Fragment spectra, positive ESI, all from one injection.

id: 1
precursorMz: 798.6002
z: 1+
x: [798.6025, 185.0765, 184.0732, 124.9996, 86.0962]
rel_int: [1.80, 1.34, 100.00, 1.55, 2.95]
label: ["C45H85NO8P+ precursor", null, "C5H15NO4P+", null, null]
Annotation: Tentative composition C45H85NO8P+. Retention time: 13.5 min. CE 30.

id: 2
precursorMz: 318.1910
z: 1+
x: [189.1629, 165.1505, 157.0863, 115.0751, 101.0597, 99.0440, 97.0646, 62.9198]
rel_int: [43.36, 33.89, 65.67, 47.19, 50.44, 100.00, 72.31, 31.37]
label: ["C14H21+ (loss of CH7NO6)", null, "C8H13O3+ (loss of C7H15NO3)", "C6H11O2+", "C5H9O2+", "C5H7O2+", "C6H9O+", null]
Annotation: The ion is C15H28NO6+. Confidence 0.99. Retention time: 13.5 min. CE 30.

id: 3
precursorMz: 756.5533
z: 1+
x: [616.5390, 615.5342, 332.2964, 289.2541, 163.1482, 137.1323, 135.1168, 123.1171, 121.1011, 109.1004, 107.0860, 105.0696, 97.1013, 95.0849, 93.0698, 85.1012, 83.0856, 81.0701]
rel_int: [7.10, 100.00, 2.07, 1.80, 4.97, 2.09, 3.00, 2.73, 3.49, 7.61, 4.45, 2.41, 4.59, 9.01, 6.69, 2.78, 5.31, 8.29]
label: [null, "C40H71O4+ (loss of C2H8NO4P)", null, null, "C12H19+", null, null, null, null, "C8H13+", "C8H11+", null, "C7H13+", "C7H11+", "C7H9+", null, "C6H11+", "C6H9+"]
Annotation: [M+H]+ of PE 37:3, C42H78NO8P (rule-based lipid annotation). Retention time: 13.5 min. CE 30.

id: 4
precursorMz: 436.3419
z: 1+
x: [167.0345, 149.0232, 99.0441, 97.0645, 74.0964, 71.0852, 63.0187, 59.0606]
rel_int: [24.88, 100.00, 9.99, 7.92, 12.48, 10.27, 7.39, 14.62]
label: ["C8H7O4+", "C8H5O3+", "C5H7O2+", "C6H9O+", null, "C5H11+", null, null]
Annotation: Likely formula C26H42O4 ([M+NH4]+, ion C26H46NO4+). Confidence 0.95. Retention time: 13.5 min. CE 30.

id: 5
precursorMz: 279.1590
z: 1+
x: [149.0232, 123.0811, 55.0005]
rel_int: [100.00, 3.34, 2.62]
label: ["C8H5O3+ (loss of C8H18O)", null, null]
Annotation: The ion is C16H23O4+. Confidence 1.00. Retention time: 13.5 min. CE 30.
Structure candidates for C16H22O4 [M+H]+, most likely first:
  Dibutyl phthalate, CCCCOC(=O)c1ccccc1C(=O)OCCCC (0.26)
  Octyl hydrogen phthalate, CCCCCCCCOC(=O)c1ccccc1C(=O)O (0.03)
  something else (0.71)

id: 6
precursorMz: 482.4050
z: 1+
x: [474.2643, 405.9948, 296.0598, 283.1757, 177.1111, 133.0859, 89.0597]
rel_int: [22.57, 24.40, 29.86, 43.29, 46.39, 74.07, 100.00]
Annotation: Likely formula C25H52O7 ([M+NH4]+, ion C25H56NO7+). Confidence 0.91. Retention time: 13.5 min. CE 30.
Structure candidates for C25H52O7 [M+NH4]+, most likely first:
  CCCCCCCCCCCCCOCCOCCOCCOCCOCCOCCO (0.28)
  CCCCCCCCCCCC(C)OCCOCCOCCOCCOCCOCCO (in silico) (0.06)
  something else (0.66)

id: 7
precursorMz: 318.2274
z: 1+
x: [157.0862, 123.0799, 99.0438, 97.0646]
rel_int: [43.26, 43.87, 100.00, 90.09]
label: ["C8H13O3+ (loss of C8H19NO2)", "C8H11O+ (loss of C8H21NO4)", "C5H7O2+", "C6H9O+"]
Annotation: The ion is C16H32NO5+. Confidence 0.90. Retention time: 13.5 min. CE 30.

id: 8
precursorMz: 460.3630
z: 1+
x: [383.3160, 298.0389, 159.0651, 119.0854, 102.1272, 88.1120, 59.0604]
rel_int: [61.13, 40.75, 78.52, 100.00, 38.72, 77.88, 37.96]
label: ["C23H43O4+ (loss of C2H7NO2)", null, "C7H11O4+", "C9H11+", null, null, null]
Annotation: The ion is C25H50NO6+. Confidence 0.96. Retention time: 13.5 min. CE 30.

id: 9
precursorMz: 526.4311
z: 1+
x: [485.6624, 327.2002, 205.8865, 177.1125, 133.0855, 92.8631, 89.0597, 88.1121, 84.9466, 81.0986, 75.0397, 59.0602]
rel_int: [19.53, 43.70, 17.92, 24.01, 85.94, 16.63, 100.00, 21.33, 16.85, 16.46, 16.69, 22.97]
label: [null, "C14H31O8+ (loss of C13H29N)", null, null, null, null, null, null, null, null, null, null]
Annotation: The ion is C27H60NO8+. Confidence 0.94. Retention time: 13.5 min. CE 30.

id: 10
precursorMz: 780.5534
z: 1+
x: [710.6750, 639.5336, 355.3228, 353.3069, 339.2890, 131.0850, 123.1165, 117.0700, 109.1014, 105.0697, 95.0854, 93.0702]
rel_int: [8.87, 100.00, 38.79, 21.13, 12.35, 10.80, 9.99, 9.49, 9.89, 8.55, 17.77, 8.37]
label: [null, "C42H71O4+ (loss of C2H8NO4P)", "C25H41N+•", "C25H39N+•", "C21H39O3+", "C10H11+", "C9H15+", "C9H9+", "C8H13+", "C8H9+", "C7H11+", "C7H9+"]
Annotation: [M+H]+ of PE 39:5, C44H78NO8P (rule-based lipid annotation). Sum composition; the individual chains are not resolved. Retention time: 13.5 min. CE 30.

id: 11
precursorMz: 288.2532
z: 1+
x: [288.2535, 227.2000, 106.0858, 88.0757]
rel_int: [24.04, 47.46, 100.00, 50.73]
label: ["C16H34NO3+ precursor", "C14H27O2+ (loss of C2H7NO)", "C4H12NO2+ (loss of C12H22O)", "C4H10NO+"]
Annotation: [M+H]+ of C16H33NO3: Lauryl diethanolamide, CCCCCCCCCCCC(=O)N(CCO)CCO, or an isomer much like it. Confidence 0.99. Retention time: 13.5 min. CE 30.
Structure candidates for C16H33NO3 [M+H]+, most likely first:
  Lauryl diethanolamide, CCCCCCCCCCCC(=O)N(CCO)CCO (0.16)
  something else (0.84)

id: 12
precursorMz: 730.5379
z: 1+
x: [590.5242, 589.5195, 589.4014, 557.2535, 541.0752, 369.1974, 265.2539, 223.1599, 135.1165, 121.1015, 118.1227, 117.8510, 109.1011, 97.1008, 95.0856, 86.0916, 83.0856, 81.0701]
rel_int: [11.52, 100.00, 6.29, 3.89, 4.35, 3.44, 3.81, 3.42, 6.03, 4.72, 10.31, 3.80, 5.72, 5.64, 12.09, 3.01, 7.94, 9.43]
label: [null, "C38H69O4+ (loss of C2H8NO4P)", null, null, null, null, null, null, "C10H15+", "C9H13+", "C6H16NO+", null, "C8H13+", "C7H13+", "C7H11+", null, "C6H11+", "C6H9+"]
Annotation: Fragments are those of a phosphatidylethanolamine. Mass fits PE 35:2, C40H76NO8P, as [M+H]+. Retention time: 13.6 min. CE 30.

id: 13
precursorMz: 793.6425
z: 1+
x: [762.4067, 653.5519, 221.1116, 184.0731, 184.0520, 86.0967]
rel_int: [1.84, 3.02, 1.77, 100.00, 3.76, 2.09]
label: [null, null, null, "C5H15NO4P+", null, null]
Annotation: Likely formula C43H86NO8P ([M+NH4]+, ion C43H90N2O8P+). Class: Glycerophospholipids. Confidence 0.91. Retention time: 13.6 min. CE 30.

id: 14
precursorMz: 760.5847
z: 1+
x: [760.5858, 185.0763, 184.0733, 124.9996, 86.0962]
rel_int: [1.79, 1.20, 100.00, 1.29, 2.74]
label: ["C42H83NO8P+ precursor", null, "C5H15NO4P+", null, null]
Annotation: Likely formula C42H82NO8P ([M+H]+, ion C42H83NO8P+). Confidence 0.94. Retention time: 13.6 min. CE 30.

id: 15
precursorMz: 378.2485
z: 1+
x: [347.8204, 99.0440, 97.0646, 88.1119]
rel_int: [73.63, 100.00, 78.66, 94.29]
label: [null, "C5H7O2+", "C6H9O+", "C5H14N+"]
Annotation: The ion is C18H36NO7+. Confidence 0.90. Retention time: 13.5 min. CE 30.

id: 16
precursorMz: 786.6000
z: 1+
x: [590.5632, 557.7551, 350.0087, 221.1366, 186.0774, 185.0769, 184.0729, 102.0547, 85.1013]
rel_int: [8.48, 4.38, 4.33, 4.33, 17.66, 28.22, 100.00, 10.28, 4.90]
label: [null, null, null, null, null, null, "C5H15NO4P+", "C4H8NO2+", "C6H13+"]
Annotation: Level 3: PC 36:2 | C44H84NO8P | [M+H]+. Retention time: 13.5 min. CE 30.

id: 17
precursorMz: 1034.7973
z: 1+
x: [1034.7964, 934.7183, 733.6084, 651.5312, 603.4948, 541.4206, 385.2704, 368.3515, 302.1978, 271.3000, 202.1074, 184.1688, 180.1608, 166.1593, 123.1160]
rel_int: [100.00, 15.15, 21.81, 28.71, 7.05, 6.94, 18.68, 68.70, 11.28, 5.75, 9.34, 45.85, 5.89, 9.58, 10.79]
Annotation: Not annotated. Retention time: 13.5 min. CE 30.

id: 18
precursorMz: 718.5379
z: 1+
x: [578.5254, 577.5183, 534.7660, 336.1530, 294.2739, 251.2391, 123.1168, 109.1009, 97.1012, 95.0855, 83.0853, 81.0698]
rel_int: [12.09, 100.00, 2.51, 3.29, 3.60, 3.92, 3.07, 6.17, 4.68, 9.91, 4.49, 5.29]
label: ["C33H73NO4P+ (loss of C6H4O4)", "C37H69O4+ (loss of C2H8NO4P)", null, null, null, null, null, "C8H13+", "C7H13+", "C7H11+", "C6H11+", "C6H9+"]
Annotation: Lipid: PE 34:1 (C39H76NO8P, [M+H]+). Sum composition; the individual chains are not resolved. Retention time: 13.6 min. CE 30.

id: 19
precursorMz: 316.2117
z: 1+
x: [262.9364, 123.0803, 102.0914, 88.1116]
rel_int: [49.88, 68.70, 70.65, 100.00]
label: [null, "C8H11O+ (loss of C8H19NO4)", "C5H12NO+", "C5H14N+"]
Annotation: The ion is C16H30NO5+. Confidence 0.96. Retention time: 13.5 min. CE 30.

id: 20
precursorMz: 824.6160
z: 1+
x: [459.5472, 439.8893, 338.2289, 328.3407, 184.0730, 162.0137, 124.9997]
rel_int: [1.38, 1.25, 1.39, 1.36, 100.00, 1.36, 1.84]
label: [null, null, null, null, "C5H15NO4P+", null, null]
Annotation: The ion is C47H87NO8P+. Confidence 0.90. Retention time: 13.5 min. CE 30.

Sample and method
Organism or sample type: Caenorhabditis elegans
Acquired on: Thermo Orbitrap ID-X Tribrid
Sample metadata: material: whole worms (day 1 adults); time: day 1 adult; genotype: osm-8(dr170) mutant; method: positive mode lipidomics, C18; medium: NGM plates with OP50, 51 mM NaCl; sample source: C.Elegans tissue
Project: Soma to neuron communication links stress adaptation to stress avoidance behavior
